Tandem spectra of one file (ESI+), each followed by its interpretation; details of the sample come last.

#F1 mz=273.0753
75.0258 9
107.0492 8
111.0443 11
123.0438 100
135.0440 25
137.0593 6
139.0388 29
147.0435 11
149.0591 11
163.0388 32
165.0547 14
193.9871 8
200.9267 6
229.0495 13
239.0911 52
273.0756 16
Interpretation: The ion is C15H13O5+. Confidence 0.98. RT 433 s.
Ranked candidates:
3,4,9-Trihydroxypterocarpan, Oc1ccc2c(c1)OC1c3ccc(O)c(O)c3OCC21 as [M+H]+, p=0.08
Oc1ccc2c(c1)OCC1c3cc(O)c(O)cc3OC21 as [M+H]+ (in silico), p=0.05
epicatechin, Oc1cc(O)c2c(c1)OC(c1ccc(O)c(O)c1)C(O)C2 as [M+H-H2O]+, p=0.04
Robinetinidol, Oc1ccc2c(c1)OC(c1cc(O)c(O)c(O)c1)C(O)C2 as [M+H-H2O]+, p=0.04
not listed, p=0.79

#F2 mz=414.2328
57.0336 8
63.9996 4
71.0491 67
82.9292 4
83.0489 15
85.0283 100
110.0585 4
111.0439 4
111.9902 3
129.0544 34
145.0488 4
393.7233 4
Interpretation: Ion C17H36NO10+, likely [M+NH4]+ of C17H32O10; structure open. Confidence 0.98. RT 432 s.

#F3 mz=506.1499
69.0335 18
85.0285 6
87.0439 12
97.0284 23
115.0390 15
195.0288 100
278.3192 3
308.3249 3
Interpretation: Ion formula probably C20H28NO14+. Confidence 0.87. RT 449 s.

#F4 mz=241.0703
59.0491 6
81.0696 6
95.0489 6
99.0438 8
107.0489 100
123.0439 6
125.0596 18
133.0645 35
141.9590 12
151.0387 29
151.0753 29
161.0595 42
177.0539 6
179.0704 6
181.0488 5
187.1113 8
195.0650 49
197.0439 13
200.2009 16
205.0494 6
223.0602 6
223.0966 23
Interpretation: Fragments: 195.0650 C10H11O4+, 107.0489 C7H7O+. Ion C11H13O6+, likely [M+H]+ of C11H12O6; structure open. Confidence 0.92. RT 431 s.

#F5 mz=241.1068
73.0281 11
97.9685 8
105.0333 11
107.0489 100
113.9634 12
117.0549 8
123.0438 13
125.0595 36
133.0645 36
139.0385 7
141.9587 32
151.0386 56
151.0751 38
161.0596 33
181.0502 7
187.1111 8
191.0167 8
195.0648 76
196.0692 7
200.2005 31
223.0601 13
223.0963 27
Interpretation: Fragment formulas: 195.0648 C10H11O4+, 151.0386 C8H7O3+, 107.0489 C7H7O+. The ion is C12H17O5+. Confidence 0.98. RT 435 s.

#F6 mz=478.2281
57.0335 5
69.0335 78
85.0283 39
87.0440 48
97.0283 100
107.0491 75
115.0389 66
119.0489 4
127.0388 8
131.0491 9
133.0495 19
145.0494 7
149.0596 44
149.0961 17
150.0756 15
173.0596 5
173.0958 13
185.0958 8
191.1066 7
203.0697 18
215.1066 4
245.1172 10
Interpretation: Characteristic ions: 107.0491 hydroxybenzyl. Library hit: CC(CCc1ccc(O)cc1)OC1OC(COC2OCC(O)(CO)C2O)C(O)C(O)C1O; C21H32O11; [M+NH4]+. Isomers are not excluded. RT 427 s.

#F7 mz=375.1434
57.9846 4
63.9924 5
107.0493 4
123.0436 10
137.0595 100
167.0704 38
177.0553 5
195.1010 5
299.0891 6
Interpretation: Fragments: 195.1010 C11H15O3+, 177.0553 C10H9O3+, 167.0704 C9H11O3+, 137.0595 C8H9O2+, 123.0436 C7H7O2+, 107.0493 C7H7O+. Ion C20H23O7+, likely [M+H]+ of C20H22O7; structure open. Confidence 0.98. RT 450 s.

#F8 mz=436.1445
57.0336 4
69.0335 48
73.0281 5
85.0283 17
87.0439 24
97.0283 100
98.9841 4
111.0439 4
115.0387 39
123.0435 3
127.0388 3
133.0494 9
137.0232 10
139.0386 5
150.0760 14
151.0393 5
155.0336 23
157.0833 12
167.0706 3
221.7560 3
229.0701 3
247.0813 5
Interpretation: The ion is C17H26NO12+. Confidence 0.99. RT 437 s.

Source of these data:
Listed for the study as a whole: Aspergillaceae sp., Meruliaceae sp.
Mass spectrometer: Q Exactive Plus
This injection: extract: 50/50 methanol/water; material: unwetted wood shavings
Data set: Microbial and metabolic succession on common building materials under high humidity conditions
Keywords: metabolomics, built environment, wood
Repository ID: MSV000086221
